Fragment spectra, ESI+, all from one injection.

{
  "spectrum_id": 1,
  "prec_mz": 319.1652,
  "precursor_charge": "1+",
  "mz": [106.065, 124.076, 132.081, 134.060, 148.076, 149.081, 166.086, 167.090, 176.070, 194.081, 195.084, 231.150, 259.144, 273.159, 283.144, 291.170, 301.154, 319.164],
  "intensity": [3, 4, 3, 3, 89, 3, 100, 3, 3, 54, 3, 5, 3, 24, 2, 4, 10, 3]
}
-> Ion C17H23N2O4+, likely [M+H]+ of C17H22N2O4; structure open. Confidence 0.86. Elutes at 210 s.

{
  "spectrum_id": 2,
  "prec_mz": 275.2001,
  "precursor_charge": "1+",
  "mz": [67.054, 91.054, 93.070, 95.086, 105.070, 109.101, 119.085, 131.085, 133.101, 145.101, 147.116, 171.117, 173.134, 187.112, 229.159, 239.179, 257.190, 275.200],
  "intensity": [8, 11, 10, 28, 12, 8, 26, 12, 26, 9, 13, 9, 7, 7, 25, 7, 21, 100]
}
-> Ion formula C18H27O2+; adduct and structure open. Likely class: Fatty Acyls. Confidence 1.00. Elutes at 213 s.

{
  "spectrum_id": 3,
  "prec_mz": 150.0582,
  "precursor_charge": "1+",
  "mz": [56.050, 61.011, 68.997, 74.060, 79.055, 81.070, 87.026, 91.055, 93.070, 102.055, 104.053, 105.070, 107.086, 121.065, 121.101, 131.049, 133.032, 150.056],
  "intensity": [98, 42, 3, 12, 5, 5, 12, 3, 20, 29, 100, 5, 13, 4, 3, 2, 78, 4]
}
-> Losses: H3N (ammonia) to 133.032, CH2O2 (formic acid (or H2O + CO)) to 104.053, CH4S (methanethiol) to 102.055. [M+H]+ of Methionine (C5H11NO2S); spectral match. CSCCC(N)C(=O)O. Compound class: Organic acids and derivatives > Carboxylic acids and derivatives. Elutes at 214 s.

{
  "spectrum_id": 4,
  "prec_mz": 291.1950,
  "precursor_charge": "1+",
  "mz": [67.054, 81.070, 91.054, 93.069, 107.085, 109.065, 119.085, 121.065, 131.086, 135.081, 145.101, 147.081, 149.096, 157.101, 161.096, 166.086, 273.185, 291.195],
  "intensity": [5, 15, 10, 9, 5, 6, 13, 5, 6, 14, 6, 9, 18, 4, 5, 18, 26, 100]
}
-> Peaks explained: 273.185 C18H25O2+, 149.096 C10H13O+, 81.070 C6H9+. Ion formula C18H27O3+; adduct and structure open. Confidence 1.00. Elutes at 213 s.

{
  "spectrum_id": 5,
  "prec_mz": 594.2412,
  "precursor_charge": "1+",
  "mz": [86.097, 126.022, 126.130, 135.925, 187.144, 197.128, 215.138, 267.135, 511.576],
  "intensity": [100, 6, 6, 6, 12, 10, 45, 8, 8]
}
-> No annotation. Elutes at 211 s.

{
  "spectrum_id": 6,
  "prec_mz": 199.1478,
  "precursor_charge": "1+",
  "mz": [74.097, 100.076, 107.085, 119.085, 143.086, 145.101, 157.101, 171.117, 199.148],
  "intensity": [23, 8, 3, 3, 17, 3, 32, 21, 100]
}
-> Ion formula C15H19+; adduct and structure open. Confidence 1.00. Elutes at 218 s.

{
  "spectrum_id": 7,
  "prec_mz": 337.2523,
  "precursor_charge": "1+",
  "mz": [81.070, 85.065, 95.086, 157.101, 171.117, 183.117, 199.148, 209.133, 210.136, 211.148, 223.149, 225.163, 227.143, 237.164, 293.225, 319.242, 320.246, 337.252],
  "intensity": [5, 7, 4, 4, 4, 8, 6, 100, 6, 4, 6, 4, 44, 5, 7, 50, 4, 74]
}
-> Best ion formula, uncertain: C24H33O+. Confidence 0.84. Elutes at 216 s.

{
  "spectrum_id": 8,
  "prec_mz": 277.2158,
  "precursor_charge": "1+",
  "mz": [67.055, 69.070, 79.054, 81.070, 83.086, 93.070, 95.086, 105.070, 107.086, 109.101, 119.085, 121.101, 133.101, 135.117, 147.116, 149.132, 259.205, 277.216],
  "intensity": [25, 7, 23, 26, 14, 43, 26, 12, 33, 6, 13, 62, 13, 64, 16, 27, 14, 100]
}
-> Ion formula C18H29O2+; adduct and structure open. Likely class: Fatty Acyls. Confidence 1.00. Elutes at 208 s.

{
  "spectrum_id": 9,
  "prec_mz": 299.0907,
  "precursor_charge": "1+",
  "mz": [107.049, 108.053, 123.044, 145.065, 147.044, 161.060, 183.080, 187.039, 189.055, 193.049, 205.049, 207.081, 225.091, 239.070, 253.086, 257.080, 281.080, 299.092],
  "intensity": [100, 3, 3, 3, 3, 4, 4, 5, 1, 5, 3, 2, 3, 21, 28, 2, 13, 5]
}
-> Ion formula C17H15O5+; adduct and structure open. Confidence 1.00. Elutes at 210 s.

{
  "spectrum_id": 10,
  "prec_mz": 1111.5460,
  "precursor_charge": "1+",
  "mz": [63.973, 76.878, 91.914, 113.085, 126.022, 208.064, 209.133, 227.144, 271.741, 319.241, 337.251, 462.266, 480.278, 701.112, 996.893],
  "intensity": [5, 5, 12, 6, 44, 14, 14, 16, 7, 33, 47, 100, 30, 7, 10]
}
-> No annotation. Elutes at 217 s.

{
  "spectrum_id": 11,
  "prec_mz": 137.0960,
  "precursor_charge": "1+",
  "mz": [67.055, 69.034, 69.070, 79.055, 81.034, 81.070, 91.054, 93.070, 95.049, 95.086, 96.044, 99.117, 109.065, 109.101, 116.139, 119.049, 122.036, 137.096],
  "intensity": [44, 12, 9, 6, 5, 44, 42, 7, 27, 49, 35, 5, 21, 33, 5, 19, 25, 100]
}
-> Ion formula C9H13O+; adduct and structure open. Confidence 1.00. Elutes at 209 s.

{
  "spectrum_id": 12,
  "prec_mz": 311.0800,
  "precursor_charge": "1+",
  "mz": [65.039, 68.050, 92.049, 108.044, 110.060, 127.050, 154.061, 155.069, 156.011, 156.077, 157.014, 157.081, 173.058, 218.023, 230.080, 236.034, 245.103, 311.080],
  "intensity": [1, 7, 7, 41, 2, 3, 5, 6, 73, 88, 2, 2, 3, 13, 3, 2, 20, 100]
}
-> Fragments: 245.103 C12H13N4O2+, 156.077 C6H10N3O2+, 156.011 C6H6NO2S+, 108.044 C6H6NO+. [M+H]+ of Sulfadimethoxine (C12H14N4O4S); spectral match. COc1cc(NS(=O)(=O)c2ccc(N)cc2)nc(OC)n1 The isomer Sulfadoxine (COc1ncnc(NS(=O)(=O)c2ccc(N)cc2)c1OC) fits about as well. Compound class: Benzenoids / Benzene and substituted derivatives. Elutes at 218 s.

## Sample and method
Source: Mus musculus
Acquired on: Q Exactive
Time: day 62
Treatment: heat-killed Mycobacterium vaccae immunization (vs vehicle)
Strain: C57BL/6N
Setting: chronic disruption of rhythms
Latitude and longitude as deposited: 40.10 N, 107.25 W
Social defeat: SD
Material: feces
Method: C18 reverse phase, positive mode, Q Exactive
Dataset: ONR Primary - Stool
Repository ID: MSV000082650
